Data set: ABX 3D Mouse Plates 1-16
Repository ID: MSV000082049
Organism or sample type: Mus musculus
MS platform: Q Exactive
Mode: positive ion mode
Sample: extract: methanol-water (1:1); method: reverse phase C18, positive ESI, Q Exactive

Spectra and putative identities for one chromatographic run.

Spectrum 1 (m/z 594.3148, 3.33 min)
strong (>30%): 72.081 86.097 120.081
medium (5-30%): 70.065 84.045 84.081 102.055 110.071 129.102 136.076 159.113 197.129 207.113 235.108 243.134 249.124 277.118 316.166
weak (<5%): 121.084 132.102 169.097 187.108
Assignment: C28H44N5O9+; most likely C28H43N5O9 as [M+H]+. No structure assigned. Class: Carboxylic acids and derivatives.
Peak formulas, by exact mass: 70.065 C4H8N+ | 72.081 C4H10N+ | 84.045 C4H6NO+ | 84.081 C5H10N+ | 86.097 C5H12N+ | 102.055 C4H8NO2+ | 110.071 C5H8N3+ | 120.081 C8H10N+ | 132.102 C6H14NO2+ | 136.076 C8H10NO+ | 159.113 C7H15N2O2+ | 169.097 C8H13N2O2+ | 187.108 C8H15N2O3+ | 197.129 C10H17N2O2+ | 207.113 C11H15N2O2+ | 235.108 C12H15N2O3+ | 243.134 C11H19N2O4+ | 249.124 C13H17N2O3+ | 316.166 C17H22N3O3+

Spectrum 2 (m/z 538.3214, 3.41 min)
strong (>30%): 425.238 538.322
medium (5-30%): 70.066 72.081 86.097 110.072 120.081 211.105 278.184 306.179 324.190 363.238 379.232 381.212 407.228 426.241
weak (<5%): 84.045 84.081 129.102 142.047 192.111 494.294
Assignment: C24H45N5NaO7+; most likely C24H45N5O7 as [M+Na]+. No structure assigned. Class: Carboxylic acids and derivatives.
Peak formulas, by exact mass: 70.066 C4H8N+ | 72.081 C4H10N+ | 84.045 C4H6NO+ | 84.081 C5H10N+ | 86.097 C5H12N+ | 110.072 C5H8N3+ | 120.081 C8H10N+ | 142.047 C4H9NNaO3+ | 192.111 C8H15N3NaO+ | 211.105 C8H16N2NaO3+ | 306.179 C14H25N3NaO3+ | 324.190 C14H27N3NaO4+ | 379.232 C17H32N4NaO4+ | 381.212 C16H30N4NaO5+ | 407.228 C18H32N4NaO5+ | 425.238 C18H34N4NaO6+ | 494.294 C22H41N5NaO6+ (loss of C2H4O) | 538.322 C24H45N5NaO7+ precursor

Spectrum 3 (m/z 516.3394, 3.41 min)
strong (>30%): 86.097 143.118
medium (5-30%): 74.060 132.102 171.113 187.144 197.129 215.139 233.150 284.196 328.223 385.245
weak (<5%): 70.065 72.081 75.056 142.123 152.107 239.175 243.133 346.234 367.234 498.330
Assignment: C24H46N5O7+; most likely C24H45N5O7 as [M+H]+. No structure assigned. Class: Carboxylic acids and derivatives.
Peak formulas, by exact mass: 70.065 C4H8N+ | 74.060 C3H8NO+ | 86.097 C5H12N+ | 132.102 C6H14NO2+ | 142.123 C8H16NO+ | 143.118 C7H15N2O+ | 171.113 C8H15N2O2+ | 187.144 C9H19N2O2+ | 197.129 C10H17N2O2+ | 215.139 C10H19N2O3+ | 233.150 C10H21N2O4+ | 239.175 C13H23N2O2+ | 284.196 C14H26N3O3+ | 328.223 C16H30N3O4+ | 385.245 C18H33N4O5+

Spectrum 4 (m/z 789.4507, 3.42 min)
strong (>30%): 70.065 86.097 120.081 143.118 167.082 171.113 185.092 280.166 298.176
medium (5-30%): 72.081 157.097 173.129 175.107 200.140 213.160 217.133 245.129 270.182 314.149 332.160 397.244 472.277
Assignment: C38H61N8O10+; most likely C38H60N8O10 as [M+H]+. No structure assigned. Class: Polypeptides.
Peak formulas, by exact mass: 70.065 C4H8N+ | 72.081 C4H10N+ | 86.097 C5H12N+ | 120.081 C8H10N+ | 143.118 C7H15N2O+ | 157.097 C7H13N2O2+ | 167.082 C8H11N2O2+ | 171.113 C8H15N2O2+ | 173.129 C8H17N2O2+ | 175.107 C7H15N2O3+ | 185.092 C8H13N2O3+ | 200.140 C9H18N3O2+ | 213.160 C11H21N2O2+ | 217.133 C13H17N2O+ | 245.129 C14H17N2O2+ | 270.182 C13H24N3O3+ | 280.166 C14H22N3O3+ | 298.176 C14H24N3O4+ | 314.149 C17H20N3O3+ | 332.160 C17H22N3O4+ | 472.277 C21H38N5O7+

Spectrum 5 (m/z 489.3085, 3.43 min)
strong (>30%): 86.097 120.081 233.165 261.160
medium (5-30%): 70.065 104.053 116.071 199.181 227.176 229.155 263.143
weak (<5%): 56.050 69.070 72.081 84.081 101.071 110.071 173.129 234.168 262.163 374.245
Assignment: C26H41N4O5+; most likely C26H40N4O5 as [M+H]+. No structure assigned. Class: Polypeptides.
Possible structures for C26H40N4O5 [M+H]+ (probability): CCC(C)C(N)C(=O)NC(Cc1ccccc1)C(=O)NC(C(=O)N1CCCC1C(=O)O)C(C)CC (in silico) 9% | CCC(C)C(N)C(=O)NC(Cc1ccccc1)C(=O)NC(CC(C)C)C(=O)N1CCCC1C(=O)O (in silico) 3% | CCC(C)C(NC(=O)C(Cc1ccccc1)NC(=O)C(N)CC(C)C)C(=O)N1CCCC1C(=O)O (in silico) 3% | other 85%
Peak formulas, by exact mass: 70.065 C4H8N+ | 72.081 C4H10N+ | 86.097 C5H12N+ | 116.071 C5H10NO2+ | 120.081 C8H10N+ | 199.181 C11H23N2O+ | 227.176 C12H23N2O2+ | 229.155 C11H21N2O3+ | 233.165 C14H21N2O+ | 261.160 C15H21N2O2+ | 263.143 C19H19O+

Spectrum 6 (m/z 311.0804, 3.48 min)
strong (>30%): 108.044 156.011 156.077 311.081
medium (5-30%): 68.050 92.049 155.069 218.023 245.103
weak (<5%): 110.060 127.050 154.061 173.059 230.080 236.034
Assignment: Level 2: Sulfadimethoxine | C12H14N4O4S | [M+H]+ | COc1cc(NS(=O)(=O)c2ccc(N)cc2)nc(OC)n1. Class: Benzenoids / Benzene and substituted derivatives.
Peak formulas, by exact mass: 92.049 C6H6N+ from *c1ccc(N)cc1 | 108.044 C6H6NO+ | 110.060 C6H8NO+ | 127.050 C5H7N2O2+ | 154.061 C6H8N3O2+ from *Nc1cc(OC)nc(OC)n1 | 156.011 C6H6NO2S+ from *S(=O)(=O)c1ccc(N)cc1 | 156.077 C6H10N3O2+ from *Nc1cc(OC)nc(OC)n1 | 218.023 C6H8N3O4S+ from *S(=O)(=O)Nc1cc(OC)nc(OC)n1 | 245.103 C12H13N4O2+ (loss of H2O2S) | 311.081 C12H15N4O4S+ precursor

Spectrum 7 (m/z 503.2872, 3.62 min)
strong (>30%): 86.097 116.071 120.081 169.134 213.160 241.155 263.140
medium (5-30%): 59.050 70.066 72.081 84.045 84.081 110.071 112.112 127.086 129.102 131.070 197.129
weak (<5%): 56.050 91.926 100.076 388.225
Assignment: Composition C26H39N4O6+; not identified further.
Peak formulas, by exact mass: 56.050 C3H6N+ | 59.050 C3H7O+ | 70.066 C4H8N+ | 72.081 C4H10N+ | 84.045 C4H6NO+ | 84.081 C5H10N+ | 86.097 C5H12N+ | 110.071 C5H8N3+ | 112.112 C7H14N+ | 116.071 C5H10NO2+ | 120.081 C8H10N+ | 127.086 C6H11N2O+ | 131.070 C6H11O3+ | 169.134 C9H17N2O+ | 197.129 C10H17N2O2+ | 213.160 C11H21N2O2+ | 241.155 C12H21N2O3+ | 263.140 C14H19N2O3+

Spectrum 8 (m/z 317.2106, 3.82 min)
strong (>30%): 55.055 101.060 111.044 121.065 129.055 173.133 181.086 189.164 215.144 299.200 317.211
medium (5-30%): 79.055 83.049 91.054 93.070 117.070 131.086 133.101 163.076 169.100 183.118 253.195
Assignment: Composition C20H29O3+; not identified further.
Peak formulas, by exact mass: 55.055 C4H7+ | 79.055 C6H7+ | 83.049 C5H7O+ | 91.054 C7H7+ | 93.070 C7H9+ | 101.060 C5H9O2+ | 111.044 C6H7O2+ | 117.070 C9H9+ | 121.065 C8H9O+ | 129.055 C6H9O3+ | 131.086 C10H11+ | 133.101 C10H13+ | 163.076 C10H11O2+ | 169.100 C13H13+ | 173.133 C13H17+ | 181.086 C10H13O3+ | 183.118 C14H15+ | 189.164 C14H21+ | 215.144 C15H19O+ | 253.195 C19H25+ (loss of CH2O2 + H2O) | 299.200 C20H27O2+ (loss of H2O) | 317.211 C20H29O3+ precursor

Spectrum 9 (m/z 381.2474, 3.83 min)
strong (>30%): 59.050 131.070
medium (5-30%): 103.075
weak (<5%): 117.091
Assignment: C18H37O8+; most likely C18H36O8 as [M+H]+. No structure assigned. Class: Organooxygen compounds.
Possible structures for C18H36O8 [M+H]+ (probability): CC(O)COC(C)COC(C)COC(C)COC(C)COC(C)C(=O)O (in silico) 18% | CC(O)COC(C)COC(C)COC(C)C(=O)OC(C)COC(C)CO 5% | CC(O)COC(C)COC(C)COC(C)COC(C)COCCC(=O)O 3% | other 74%
Peak formulas, by exact mass: 59.050 C3H7O+ | 103.075 C5H11O2+ | 117.091 C6H13O2+ | 131.070 C6H11O3+

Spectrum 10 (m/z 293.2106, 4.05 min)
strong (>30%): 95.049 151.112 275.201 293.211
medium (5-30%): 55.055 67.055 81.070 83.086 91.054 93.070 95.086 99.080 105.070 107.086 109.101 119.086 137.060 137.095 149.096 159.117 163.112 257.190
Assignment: Composition C18H29O3+; not identified further.
Peak formulas, by exact mass: 55.055 C4H7+ | 67.055 C5H7+ | 81.070 C6H9+ | 83.086 C6H11+ | 91.054 C7H7+ | 93.070 C7H9+ | 95.049 C6H7O+ | 95.086 C7H11+ | 99.080 C6H11O+ | 105.070 C8H9+ | 107.086 C8H11+ | 109.101 C8H13+ | 119.086 C9H11+ | 137.060 C8H9O2+ | 137.095 C9H13O+ | 149.096 C10H13O+ | 151.112 C10H15O+ | 159.117 C12H15+ | 163.112 C11H15O+ | 257.190 C18H25O+ (loss of 2 H2O) | 275.201 C18H27O2+ (loss of H2O) | 293.211 C18H29O3+ precursor

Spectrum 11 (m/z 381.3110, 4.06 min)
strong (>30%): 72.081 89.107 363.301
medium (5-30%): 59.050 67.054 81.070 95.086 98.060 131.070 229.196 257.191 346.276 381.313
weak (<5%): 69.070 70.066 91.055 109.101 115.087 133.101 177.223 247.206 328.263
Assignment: C22H41N2O3+; most likely C22H40N2O3 as [M+H]+. No structure assigned.
Possible structures for C22H40N2O3 [M+H]+ (probability): CCCCCC(O)C=CC1CCC(=O)C1CCCCC(=O)NCCCCN (in silico) 11% | other 89%
Peak formulas, by exact mass: 59.050 C3H7O+ | 67.054 C5H7+ | 72.081 C4H10N+ | 81.070 C6H9+ | 89.107 C4H13N2+ | 95.086 C7H11+ | 98.060 C5H8NO+ | 131.070 C6H11O3+ | 346.276 C22H36NO2+ (loss of H2O + NH3) | 363.301 C22H39N2O2+ (loss of H2O) | 381.313 C22H41N2O3+ precursor

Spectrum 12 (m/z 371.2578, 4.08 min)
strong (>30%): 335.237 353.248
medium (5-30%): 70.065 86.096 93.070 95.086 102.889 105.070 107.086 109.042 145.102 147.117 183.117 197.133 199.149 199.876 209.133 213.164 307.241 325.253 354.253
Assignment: Formula only (level 4): ion C24H35O3+; adduct uncertain.
Peak formulas, by exact mass: 93.070 C7H9+ | 95.086 C7H11+ | 105.070 C8H9+ | 107.086 C8H11+ | 145.102 C11H13+ | 147.117 C11H15+ | 183.117 C14H15+ | 197.133 C15H17+ | 199.149 C15H19+ | 209.133 C16H17+ | 213.164 C16H21+ | 307.241 C23H31+ (loss of CH2O2 + H2O) | 325.253 C23H33O+ (loss of CH2O2) | 335.237 C24H31O+ (loss of 2 H2O) | 353.248 C24H33O2+ (loss of H2O)
